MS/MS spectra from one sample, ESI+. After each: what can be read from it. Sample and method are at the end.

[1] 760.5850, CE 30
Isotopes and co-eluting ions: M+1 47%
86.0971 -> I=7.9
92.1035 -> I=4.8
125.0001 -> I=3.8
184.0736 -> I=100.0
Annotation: Lipid: PC 34:1 (C42H82NO8P, [M+H]+). Eluted at 220 s.
Peak formulas, by exact mass: m/z 86.0971 C5H12N+; m/z 184.0736 C5H15NO4P+

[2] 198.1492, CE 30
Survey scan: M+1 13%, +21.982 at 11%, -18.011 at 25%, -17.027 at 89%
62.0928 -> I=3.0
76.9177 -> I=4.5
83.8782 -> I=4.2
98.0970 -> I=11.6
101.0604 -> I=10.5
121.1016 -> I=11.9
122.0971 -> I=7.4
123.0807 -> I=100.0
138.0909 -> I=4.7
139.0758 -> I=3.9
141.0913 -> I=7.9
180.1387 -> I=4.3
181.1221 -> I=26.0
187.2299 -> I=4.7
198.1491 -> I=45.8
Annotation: The ion is C11H20NO2+. Eluted at 240 s.
Peak formulas, by exact mass: m/z 98.0970 C6H12N+; m/z 101.0604 C5H9O2+; m/z 121.1016 C9H13+; m/z 122.0971 C8H12N+; m/z 123.0807 C8H11O+; m/z 141.0913 C8H13O2+; m/z 180.1387 C11H18NO+; m/z 198.1491 C11H20NO2+ (precursor)

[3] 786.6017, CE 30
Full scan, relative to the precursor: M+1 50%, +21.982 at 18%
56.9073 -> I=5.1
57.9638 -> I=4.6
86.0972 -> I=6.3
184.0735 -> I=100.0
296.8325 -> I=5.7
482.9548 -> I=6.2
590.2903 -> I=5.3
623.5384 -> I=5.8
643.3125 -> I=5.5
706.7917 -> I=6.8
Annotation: Fragments are those of a phosphatidylcholine. Mass fits PC 36:2, C44H84NO8P, as [M+H]+. Sum composition; the individual chains are not resolved. Eluted at 230 s.
Peak formulas, by exact mass: m/z 86.0972 C5H12N+; m/z 184.0735 C5H15NO4P+

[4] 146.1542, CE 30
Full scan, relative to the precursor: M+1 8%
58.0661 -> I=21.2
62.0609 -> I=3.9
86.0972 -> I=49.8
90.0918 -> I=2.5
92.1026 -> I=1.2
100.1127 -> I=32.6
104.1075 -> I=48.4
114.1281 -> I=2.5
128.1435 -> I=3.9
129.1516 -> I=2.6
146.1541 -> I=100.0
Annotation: Ion C8H20NO+, likely [M+H]+ of C8H19NO; structure open. Eluted at 224 s.
Candidates for C8H19NO [M+H]+, with the chance of each: N-ethyl-N-propylpropan-1-amine oxide, CCC[N+]([O-])(CC)CCC: 31%; CCCC[N+](C)([O-])CCC (in silico): 6%; not listed: 63%
Peak formulas, by exact mass: m/z 58.0661 C3H8N+; m/z 62.0609 C2H8NO+; m/z 86.0972 C5H12N+; m/z 90.0918 C4H12NO+; m/z 100.1127 C6H14N+; m/z 104.1075 C5H14NO+; m/z 114.1281 C7H16N+; m/z 128.1435 C8H18N+; m/z 146.1541 C8H20NO+ (precursor)

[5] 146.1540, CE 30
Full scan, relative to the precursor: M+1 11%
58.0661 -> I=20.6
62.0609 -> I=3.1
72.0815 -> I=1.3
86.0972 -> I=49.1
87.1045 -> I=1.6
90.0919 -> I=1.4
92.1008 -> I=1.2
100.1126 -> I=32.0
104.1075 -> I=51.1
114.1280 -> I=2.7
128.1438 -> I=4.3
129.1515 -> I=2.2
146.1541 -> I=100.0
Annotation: Ion C8H20NO+, likely [M+H]+ of C8H19NO; structure open. Likely class: Organonitrogen compounds. Eluted at 215 s.
Candidates for C8H19NO [M+H]+, with the chance of each: N-ethyl-N-propylpropan-1-amine oxide, CCC[N+]([O-])(CC)CCC: 31%; CCCC[N+](C)([O-])CCC (in silico): 6%; not listed: 63%
Peak formulas, by exact mass: m/z 58.0661 C3H8N+; m/z 62.0609 C2H8NO+; m/z 86.0972 C5H12N+; m/z 100.1126 C6H14N+; m/z 104.1075 C5H14NO+; m/z 114.1280 C7H16N+; m/z 128.1438 C8H18N+; m/z 146.1541 C8H20NO+ (precursor)

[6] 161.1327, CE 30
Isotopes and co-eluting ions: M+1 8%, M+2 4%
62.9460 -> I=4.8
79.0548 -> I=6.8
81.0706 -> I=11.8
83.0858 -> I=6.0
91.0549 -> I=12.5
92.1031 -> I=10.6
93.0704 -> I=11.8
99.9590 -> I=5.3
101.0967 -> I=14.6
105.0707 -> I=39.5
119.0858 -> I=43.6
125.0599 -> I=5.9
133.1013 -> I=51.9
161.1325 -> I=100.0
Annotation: The ion is C12H17+. Eluted at 224 s.
Peak formulas, by exact mass: m/z 79.0548 C6H7+; m/z 81.0706 C6H9+; m/z 83.0858 C6H11+; m/z 91.0549 C7H7+; m/z 93.0704 C7H9+; m/z 105.0707 C8H9+; m/z 119.0858 C9H11+; m/z 133.1013 C10H13+; m/z 161.1325 C12H17+ (precursor)

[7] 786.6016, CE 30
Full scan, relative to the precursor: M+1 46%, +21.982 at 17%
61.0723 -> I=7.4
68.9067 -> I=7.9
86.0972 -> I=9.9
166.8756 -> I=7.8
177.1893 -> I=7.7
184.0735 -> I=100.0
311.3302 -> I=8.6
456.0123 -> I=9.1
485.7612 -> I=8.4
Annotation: PC 36:2, C44H84NO8P, [M+H]+; phosphatidylcholine by its class-specific fragments. Sum composition; the individual chains are not resolved. Eluted at 239 s.
Peak formulas, by exact mass: m/z 86.0972 C5H12N+; m/z 184.0735 C5H15NO4P+

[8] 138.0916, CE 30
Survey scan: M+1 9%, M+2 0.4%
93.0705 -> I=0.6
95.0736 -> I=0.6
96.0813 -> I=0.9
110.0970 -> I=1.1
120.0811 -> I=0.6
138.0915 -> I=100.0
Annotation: The ion is C8H12NO+. Eluted at 240 s.
Peak formulas, by exact mass: m/z 93.0705 C7H9+; m/z 96.0813 C6H10N+; m/z 110.0970 C7H12N+; m/z 120.0811 C8H10N+; m/z 138.0915 C8H12NO+ (precursor)

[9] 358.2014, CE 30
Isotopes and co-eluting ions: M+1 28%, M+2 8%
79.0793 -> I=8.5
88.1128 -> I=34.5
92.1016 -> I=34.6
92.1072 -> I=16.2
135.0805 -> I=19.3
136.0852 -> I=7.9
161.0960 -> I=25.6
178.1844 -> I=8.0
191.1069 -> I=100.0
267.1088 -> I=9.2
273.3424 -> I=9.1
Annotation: The ion is C21H28NO4+. Another ion of the same compound would help confirm this. Eluted at 218 s.
Peak formulas, by exact mass: m/z 88.1128 C5H14N+; m/z 135.0805 C9H11O+; m/z 191.1069 C12H15O2+

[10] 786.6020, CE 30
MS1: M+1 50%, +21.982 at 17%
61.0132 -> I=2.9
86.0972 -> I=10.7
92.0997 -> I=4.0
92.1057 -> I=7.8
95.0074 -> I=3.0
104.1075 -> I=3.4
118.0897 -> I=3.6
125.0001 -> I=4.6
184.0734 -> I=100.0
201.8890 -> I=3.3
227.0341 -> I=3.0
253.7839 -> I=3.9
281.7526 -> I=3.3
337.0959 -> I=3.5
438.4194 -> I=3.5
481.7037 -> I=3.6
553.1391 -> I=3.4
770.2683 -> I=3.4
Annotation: Fragments are those of a phosphatidylcholine. Mass fits PC 36:2, C44H84NO8P, as [M+H]+. Only the total of carbons and double bonds is known. Eluted at 211 s.
Peak formulas, by exact mass: m/z 86.0972 C5H12N+; m/z 125.0001 C2H6O4P+; m/z 184.0734 C5H15NO4P+

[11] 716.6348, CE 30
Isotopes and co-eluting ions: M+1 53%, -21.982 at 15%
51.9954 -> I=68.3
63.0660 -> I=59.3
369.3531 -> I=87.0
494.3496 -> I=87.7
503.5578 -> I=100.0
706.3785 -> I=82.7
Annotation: Level 3: CE 22:5 | C49H78O2 | [M+NH4]+. Eluted at 231 s.
Peak formulas, by exact mass: m/z 51.9954 C3O+•; m/z 369.3531 C27H45+; m/z 503.5578 C36H71+

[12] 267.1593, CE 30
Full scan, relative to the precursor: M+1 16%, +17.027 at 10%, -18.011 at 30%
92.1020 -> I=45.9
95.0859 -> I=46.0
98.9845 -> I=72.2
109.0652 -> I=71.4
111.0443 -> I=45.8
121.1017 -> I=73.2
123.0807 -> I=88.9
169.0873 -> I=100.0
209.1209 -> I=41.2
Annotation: The ion is C15H23O4+. Eluted at 222 s.
Peak formulas, by exact mass: m/z 95.0859 C7H11+; m/z 109.0652 C7H9O+; m/z 111.0443 C6H7O2+; m/z 121.1017 C9H13+; m/z 123.0807 C8H11O+; m/z 169.0873 C9H13O3+

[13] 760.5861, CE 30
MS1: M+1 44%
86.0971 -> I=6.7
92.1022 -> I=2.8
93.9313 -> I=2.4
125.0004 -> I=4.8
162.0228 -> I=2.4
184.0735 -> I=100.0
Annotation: Fragments are those of a phosphatidylcholine. Mass fits PC 34:1, C42H82NO8P, as [M+H]+. Sum composition; the individual chains are not resolved. Eluted at 229 s.
Peak formulas, by exact mass: m/z 86.0971 C5H12N+; m/z 125.0004 C2H6O4P+; m/z 184.0735 C5H15NO4P+

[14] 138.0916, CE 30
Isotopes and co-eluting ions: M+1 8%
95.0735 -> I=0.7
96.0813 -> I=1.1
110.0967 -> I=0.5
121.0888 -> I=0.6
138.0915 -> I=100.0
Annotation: The ion is C8H12NO+. Eluted at 212 s.
Peak formulas, by exact mass: m/z 96.0813 C6H10N+; m/z 110.0967 C7H12N+; m/z 121.0888 C8H11N+•; m/z 138.0915 C8H12NO+ (precursor)

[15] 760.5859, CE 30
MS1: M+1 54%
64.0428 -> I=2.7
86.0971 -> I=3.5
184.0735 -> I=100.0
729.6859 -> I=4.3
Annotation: Ion C42H83NO8P+, likely [M+H]+ of C42H82NO8P; structure open. Likely class: Glycerophospholipids. Eluted at 238 s.
Peak formulas, by exact mass: m/z 184.0735 C5H15NO4P+

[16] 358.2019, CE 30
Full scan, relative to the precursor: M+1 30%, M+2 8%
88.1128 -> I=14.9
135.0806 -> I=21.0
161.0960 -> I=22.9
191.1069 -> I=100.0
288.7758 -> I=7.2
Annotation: Bisphenol A diglycidyl ether, CC(C)(c1ccc(OCC2CO2)cc1)c1ccc(OCC2CO2)cc1; C21H24O4, [M+NH4]+. No standard was run. Eluted at 245 s.
Candidates for C21H24O4 [M+NH4]+, with the chance of each: Bisphenol A diglycidyl ether, CC(C)(c1ccc(OCC2CO2)cc1)c1ccc(OCC2CO2)cc1: 93%; not listed: 7%
Peak formulas, by exact mass: m/z 135.0806 C9H11O+; m/z 191.1069 C12H15O2+ (piece *C(C)(C)c1ccc(OCC2CO2)cc1)

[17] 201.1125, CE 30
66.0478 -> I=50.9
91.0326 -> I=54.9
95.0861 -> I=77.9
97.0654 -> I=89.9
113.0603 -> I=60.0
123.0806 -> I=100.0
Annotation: The ion is C10H17O4+. Eluted at 238 s.
Peak formulas, by exact mass: m/z 95.0861 C7H11+; m/z 97.0654 C6H9O+; m/z 113.0603 C6H9O2+; m/z 123.0806 C8H11O+

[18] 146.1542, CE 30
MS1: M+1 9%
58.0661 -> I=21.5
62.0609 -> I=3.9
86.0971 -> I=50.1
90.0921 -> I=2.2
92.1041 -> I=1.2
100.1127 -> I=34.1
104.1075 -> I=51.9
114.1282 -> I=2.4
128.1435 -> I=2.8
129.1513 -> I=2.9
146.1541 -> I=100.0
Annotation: Ion C8H20NO+, likely [M+H]+ of C8H19NO; structure open. Likely class: Organonitrogen compounds. Eluted at 242 s.
Candidates for C8H19NO [M+H]+, with the chance of each: N-ethyl-N-propylpropan-1-amine oxide, CCC[N+]([O-])(CC)CCC: 31%; CCCC[N+](C)([O-])CCC (in silico): 6%; not listed: 63%
Peak formulas, by exact mass: m/z 58.0661 C3H8N+; m/z 62.0609 C2H8NO+; m/z 86.0971 C5H12N+; m/z 90.0921 C4H12NO+; m/z 100.1127 C6H14N+; m/z 104.1075 C5H14NO+; m/z 114.1282 C7H16N+; m/z 128.1435 C8H18N+; m/z 146.1541 C8H20NO+ (precursor)

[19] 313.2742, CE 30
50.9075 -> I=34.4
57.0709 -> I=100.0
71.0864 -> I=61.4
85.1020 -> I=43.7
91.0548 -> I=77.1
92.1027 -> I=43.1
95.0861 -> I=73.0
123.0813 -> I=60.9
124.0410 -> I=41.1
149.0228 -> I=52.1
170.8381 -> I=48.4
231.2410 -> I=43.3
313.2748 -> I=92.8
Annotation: The ion is C19H37O3+. Eluted at 243 s.
Peak formulas, by exact mass: m/z 57.0709 C4H9+; m/z 71.0864 C5H11+; m/z 85.1020 C6H13+; m/z 91.0548 C7H7+; m/z 95.0861 C7H11+; m/z 123.0813 C8H11O+; m/z 313.2748 C19H37O3+ (precursor)

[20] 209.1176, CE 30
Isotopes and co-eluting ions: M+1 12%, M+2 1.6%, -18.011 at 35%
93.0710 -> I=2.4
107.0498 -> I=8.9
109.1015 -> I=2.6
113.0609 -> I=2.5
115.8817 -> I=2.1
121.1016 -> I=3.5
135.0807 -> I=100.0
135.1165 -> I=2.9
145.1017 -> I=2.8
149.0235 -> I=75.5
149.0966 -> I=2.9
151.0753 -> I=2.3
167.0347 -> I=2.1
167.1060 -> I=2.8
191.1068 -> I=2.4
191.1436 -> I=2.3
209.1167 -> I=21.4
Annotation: The ion is C12H17O3+. May be an in-source fragment. Eluted at 237 s.
Peak formulas, by exact mass: m/z 107.0498 C7H7O+; m/z 135.0807 C9H11O+; m/z 209.1167 C12H17O3+ (precursor)

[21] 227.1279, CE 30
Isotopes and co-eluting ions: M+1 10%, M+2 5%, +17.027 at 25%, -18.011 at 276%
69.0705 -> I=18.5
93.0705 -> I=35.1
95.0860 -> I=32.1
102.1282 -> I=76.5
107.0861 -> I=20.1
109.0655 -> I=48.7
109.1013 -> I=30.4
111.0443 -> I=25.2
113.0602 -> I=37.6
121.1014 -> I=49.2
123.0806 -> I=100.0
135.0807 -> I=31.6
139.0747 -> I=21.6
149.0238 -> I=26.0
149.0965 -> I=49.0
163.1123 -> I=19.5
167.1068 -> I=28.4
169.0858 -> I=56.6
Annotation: Ion C12H19O4+, likely [M+H]+ of C12H18O4; structure open. Eluted at 221 s.
Peak formulas, by exact mass: m/z 69.0705 C5H9+; m/z 93.0705 C7H9+; m/z 95.0860 C7H11+; m/z 107.0861 C8H11+; m/z 109.0655 C7H9O+; m/z 109.1013 C8H13+; m/z 111.0443 C6H7O2+; m/z 113.0602 C6H9O2+; m/z 121.1014 C9H13+; m/z 123.0806 C8H11O+; m/z 135.0807 C9H11O+; m/z 149.0965 C10H13O+; m/z 163.1123 C11H15O+; m/z 167.1068 C10H15O2+

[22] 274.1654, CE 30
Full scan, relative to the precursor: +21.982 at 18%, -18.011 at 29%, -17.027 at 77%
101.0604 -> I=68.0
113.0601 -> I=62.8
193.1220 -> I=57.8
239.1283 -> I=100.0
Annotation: Ion C13H24NO5+, likely [M+NH4]+ of C13H20O5; structure open. Eluted at 226 s.
Peak formulas, by exact mass: m/z 101.0604 C5H9O2+; m/z 113.0601 C6H9O2+; m/z 239.1283 C13H19O4+

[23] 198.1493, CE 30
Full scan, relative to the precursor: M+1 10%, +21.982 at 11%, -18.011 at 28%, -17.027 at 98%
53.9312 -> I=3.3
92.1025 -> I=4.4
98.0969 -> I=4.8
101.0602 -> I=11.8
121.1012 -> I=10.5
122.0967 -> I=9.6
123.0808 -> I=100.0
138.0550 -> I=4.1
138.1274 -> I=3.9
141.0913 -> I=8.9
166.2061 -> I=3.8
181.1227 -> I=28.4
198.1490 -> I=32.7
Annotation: The ion is C11H20NO2+. Eluted at 231 s.
Peak formulas, by exact mass: m/z 98.0969 C6H12N+; m/z 101.0602 C5H9O2+; m/z 121.1012 C9H13+; m/z 122.0967 C8H12N+; m/z 123.0808 C8H11O+; m/z 141.0913 C8H13O2+; m/z 181.1227 C11H17O2+; m/z 198.1490 C11H20NO2+ (precursor)

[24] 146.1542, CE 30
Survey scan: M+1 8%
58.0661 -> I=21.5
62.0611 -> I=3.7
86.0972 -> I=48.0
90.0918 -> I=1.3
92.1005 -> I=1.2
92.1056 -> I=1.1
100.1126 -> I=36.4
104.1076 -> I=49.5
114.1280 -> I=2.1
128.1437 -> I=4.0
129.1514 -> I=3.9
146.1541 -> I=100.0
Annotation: Ion C8H20NO+, likely [M+H]+ of C8H19NO; structure open. Eluted at 233 s.
Candidates for C8H19NO [M+H]+, with the chance of each: N-ethyl-N-propylpropan-1-amine oxide, CCC[N+]([O-])(CC)CCC: 31%; CCCC[N+](C)([O-])CCC (in silico): 6%; not listed: 63%
Peak formulas, by exact mass: m/z 58.0661 C3H8N+; m/z 62.0611 C2H8NO+; m/z 86.0972 C5H12N+; m/z 100.1126 C6H14N+; m/z 104.1076 C5H14NO+; m/z 114.1280 C7H16N+; m/z 128.1437 C8H18N+; m/z 146.1541 C8H20NO+ (precursor)

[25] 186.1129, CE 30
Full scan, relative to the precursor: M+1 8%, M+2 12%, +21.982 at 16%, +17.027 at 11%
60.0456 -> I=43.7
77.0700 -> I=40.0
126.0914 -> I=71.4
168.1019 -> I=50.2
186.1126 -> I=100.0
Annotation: The ion is C9H16NO3+. Eluted at 239 s.
Candidates for C9H15NO3 [M+H]+, with the chance of each: Bao gong teng A, CC(=O)OC1CC2NC1CCC2O: 10%; (6-hydroxy-8-azabicyclo[3.2.1]octan-2-yl) acetate, CC(=O)OC1CCC2NC1CC2O: 5%; methyl 3-hydroxy-1-azabicyclo[2.2.2]octane-3-carboxylate, COC(=O)C1(O)CN2CCC1CC2: 4%; 2-(3-acetamidocyclopentyl)acetic acid, CC(=O)NC1CCC(CC(=O)O)C1: 4%; not listed: 77%
Peak formulas, by exact mass: m/z 60.0456 C2H6NO+; m/z 126.0914 C7H12NO+; m/z 168.1019 C9H14NO2+; m/z 186.1126 C9H16NO3+ (precursor)

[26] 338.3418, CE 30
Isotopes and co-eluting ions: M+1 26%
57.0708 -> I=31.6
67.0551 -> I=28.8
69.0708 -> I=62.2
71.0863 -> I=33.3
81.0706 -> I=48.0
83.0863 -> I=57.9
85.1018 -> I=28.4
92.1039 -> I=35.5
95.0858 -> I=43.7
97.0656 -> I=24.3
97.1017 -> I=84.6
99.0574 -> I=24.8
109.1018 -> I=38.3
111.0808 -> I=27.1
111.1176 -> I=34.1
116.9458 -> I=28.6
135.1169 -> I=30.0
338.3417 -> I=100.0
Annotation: The ion is C22H44NO+. Eluted at 219 s.
Peak formulas, by exact mass: m/z 57.0708 C4H9+; m/z 67.0551 C5H7+; m/z 69.0708 C5H9+; m/z 71.0863 C5H11+; m/z 81.0706 C6H9+; m/z 83.0863 C6H11+; m/z 85.1018 C6H13+; m/z 95.0858 C7H11+; m/z 97.0656 C6H9O+; m/z 97.1017 C7H13+; m/z 109.1018 C8H13+; m/z 111.0808 C7H11O+; m/z 111.1176 C8H15+; m/z 135.1169 C10H15+; m/z 338.3417 C22H44NO+ (precursor)

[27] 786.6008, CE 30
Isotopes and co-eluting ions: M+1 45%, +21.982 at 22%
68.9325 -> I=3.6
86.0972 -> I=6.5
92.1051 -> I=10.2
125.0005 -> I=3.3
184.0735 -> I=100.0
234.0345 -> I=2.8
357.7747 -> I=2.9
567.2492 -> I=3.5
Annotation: [M+H]+ of PC 36:2, C44H84NO8P (rule-based lipid annotation). Only the total of carbons and double bonds is known. Eluted at 220 s.
Peak formulas, by exact mass: m/z 86.0972 C5H12N+; m/z 184.0735 C5H15NO4P+

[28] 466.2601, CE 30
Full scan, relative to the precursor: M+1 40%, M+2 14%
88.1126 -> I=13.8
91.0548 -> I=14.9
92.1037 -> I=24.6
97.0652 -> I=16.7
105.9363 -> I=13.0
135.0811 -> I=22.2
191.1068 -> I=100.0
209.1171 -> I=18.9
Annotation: Ion C28H36NO5+, likely [M+NH4]+ of C28H32O5; structure open. Eluted at 226 s.
Candidates for C28H32O5 [M+NH4]+, with the chance of each: CC(C)(c1ccc(OCC(O)COCc2ccccc2)cc1)c1ccc(OCC2CO2)cc1 (in silico): 19%; not listed: 81%
Peak formulas, by exact mass: m/z 91.0548 C7H7+; m/z 97.0652 C6H9O+; m/z 135.0811 C9H11O+; m/z 191.1068 C12H15O2+

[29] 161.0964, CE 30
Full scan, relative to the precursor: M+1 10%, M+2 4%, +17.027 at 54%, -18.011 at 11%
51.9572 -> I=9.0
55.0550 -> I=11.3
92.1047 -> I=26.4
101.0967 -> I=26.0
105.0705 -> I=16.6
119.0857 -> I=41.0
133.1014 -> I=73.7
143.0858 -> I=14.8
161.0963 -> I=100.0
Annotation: The ion is C11H13O+. Eluted at 242 s.
Peak formulas, by exact mass: m/z 55.0550 C4H7+; m/z 105.0705 C8H9+; m/z 119.0857 C9H11+; m/z 133.1014 C10H13+; m/z 143.0858 C11H11+; m/z 161.0963 C11H13O+ (precursor)

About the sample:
Organism or sample type: Homo sapiens
MS platform: Thermo Q Exactive Orbitrap
This injection: method: positive ion mode, C18 reversed phase; extract: methanol; material: melanoma cells; strain: A375; chromatography: Reversed phase; Phenomenex Kinetex C18 (30 x 2.1mm,1.7 um)
Project: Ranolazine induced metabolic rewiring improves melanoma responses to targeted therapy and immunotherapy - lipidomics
